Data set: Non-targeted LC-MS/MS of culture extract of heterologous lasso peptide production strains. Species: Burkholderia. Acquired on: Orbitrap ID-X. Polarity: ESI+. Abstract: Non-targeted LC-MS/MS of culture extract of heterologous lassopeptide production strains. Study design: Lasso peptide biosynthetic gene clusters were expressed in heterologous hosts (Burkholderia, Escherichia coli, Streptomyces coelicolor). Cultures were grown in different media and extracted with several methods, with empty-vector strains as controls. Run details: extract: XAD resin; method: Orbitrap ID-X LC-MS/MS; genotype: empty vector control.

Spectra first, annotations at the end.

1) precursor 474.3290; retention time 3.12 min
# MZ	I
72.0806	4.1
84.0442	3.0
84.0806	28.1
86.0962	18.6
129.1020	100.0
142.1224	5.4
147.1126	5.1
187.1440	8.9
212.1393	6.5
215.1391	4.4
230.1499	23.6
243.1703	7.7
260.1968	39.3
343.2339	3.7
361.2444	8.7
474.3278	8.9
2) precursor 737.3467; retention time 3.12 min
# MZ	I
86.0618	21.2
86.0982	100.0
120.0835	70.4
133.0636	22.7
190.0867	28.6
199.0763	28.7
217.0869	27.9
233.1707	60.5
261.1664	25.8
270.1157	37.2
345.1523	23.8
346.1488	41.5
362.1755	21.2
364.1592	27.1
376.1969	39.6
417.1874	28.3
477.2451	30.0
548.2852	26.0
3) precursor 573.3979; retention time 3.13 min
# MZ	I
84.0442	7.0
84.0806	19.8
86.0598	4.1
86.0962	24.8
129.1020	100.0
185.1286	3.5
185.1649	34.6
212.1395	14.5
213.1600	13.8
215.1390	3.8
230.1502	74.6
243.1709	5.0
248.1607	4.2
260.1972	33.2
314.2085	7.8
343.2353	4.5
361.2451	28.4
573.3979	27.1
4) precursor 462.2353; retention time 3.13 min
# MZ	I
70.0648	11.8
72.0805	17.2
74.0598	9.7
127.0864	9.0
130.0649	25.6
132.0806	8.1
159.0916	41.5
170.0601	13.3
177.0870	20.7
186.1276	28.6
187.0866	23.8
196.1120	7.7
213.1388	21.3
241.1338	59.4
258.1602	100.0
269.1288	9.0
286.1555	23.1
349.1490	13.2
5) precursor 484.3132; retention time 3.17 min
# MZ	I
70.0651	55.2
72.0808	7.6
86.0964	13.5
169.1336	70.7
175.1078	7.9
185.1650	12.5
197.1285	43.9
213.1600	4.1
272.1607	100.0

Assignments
1 (474.3290): C22H44N5O6+; most likely C22H43N5O6 as [M+H]+. No structure assigned. Likely class: Polypeptides.
Peak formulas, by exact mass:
  m/z 474.3278 C22H44N5O6+ (precursor)
  m/z 361.2444 C16H33N4O5+
  m/z 260.1968 C12H26N3O3+
  m/z 243.1703 C12H23N2O3+
  m/z 230.1499 C10H20N3O3+
  m/z 215.1391 C10H19N2O3+
  m/z 212.1393 C10H18N3O2+
  m/z 187.1440 C9H19N2O2+
  m/z 147.1126 C6H15N2O2+
  m/z 142.1224 C8H16NO+
  m/z 129.1020 C6H13N2O+
  m/z 86.0962 C5H12N+
  m/z 84.0806 C5H10N+
  m/z 72.0806 C4H10N+
2 (737.3467): No annotation.
3 (573.3979): C27H53N6O7+; most likely C27H52N6O7 as [M+H]+. No structure assigned. Likely class: Carboxylic acids and derivatives.
Peak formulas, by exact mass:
  m/z 573.3979 C27H53N6O7+ (precursor)
  m/z 361.2451 C16H33N4O5+
  m/z 314.2085 C15H28N3O4+
  m/z 260.1972 C12H26N3O3+
  m/z 248.1607 C10H22N3O4+
  m/z 243.1709 C12H23N2O3+
  m/z 230.1502 C10H20N3O3+
  m/z 213.1600 C11H21N2O2+
  m/z 212.1395 C10H18N3O2+
  m/z 185.1649 C10H21N2O+
  m/z 129.1020 C6H13N2O+
  m/z 86.0962 C5H12N+
  m/z 86.0598 C4H8NO+
  m/z 84.0806 C5H10N+
  m/z 84.0442 C4H6NO+
4 (462.2353): C22H32N5O6+; most likely C22H31N5O6 as [M+H]+. No structure assigned. Likely class: Polypeptides.
Peak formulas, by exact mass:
  m/z 286.1555 C16H20N3O2+
  m/z 269.1288 C16H17N2O2+
  m/z 258.1602 C15H20N3O+
  m/z 241.1338 C15H17N2O+
  m/z 213.1388 C14H17N2+
  m/z 196.1120 C14H14N+
  m/z 187.0866 C11H11N2O+
  m/z 186.1276 C13H16N+
  m/z 177.0870 C6H13N2O4+
  m/z 170.0601 C11H8NO+
  m/z 159.0916 C10H11N2+
  m/z 132.0806 C9H10N+
  m/z 130.0649 C9H8N+
  m/z 127.0864 C6H11N2O+
  m/z 74.0598 C3H8NO+
  m/z 72.0805 C4H10N+
  m/z 70.0648 C4H8N+
Candidates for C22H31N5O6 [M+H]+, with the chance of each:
  CC(C)C(NC(=O)C(N)Cc1c[nH]c2ccccc12)C(=O)NC(C(=O)NCC(=O)O)C(C)O (in silico) (21%)
  something else (79%)
5 (484.3132): C23H42N5O6+; most likely C23H41N5O6 as [M+H]+. No structure assigned. Likely class: Polypeptides.
Peak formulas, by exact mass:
  m/z 272.1607 C12H22N3O4+
  m/z 213.1600 C11H21N2O2+
  m/z 197.1285 C10H17N2O2+
  m/z 185.1650 C10H21N2O+
  m/z 175.1078 C7H15N2O3+
  m/z 169.1336 C9H17N2O+
  m/z 86.0964 C5H12N+
  m/z 72.0808 C4H10N+
  m/z 70.0651 C4H8N+
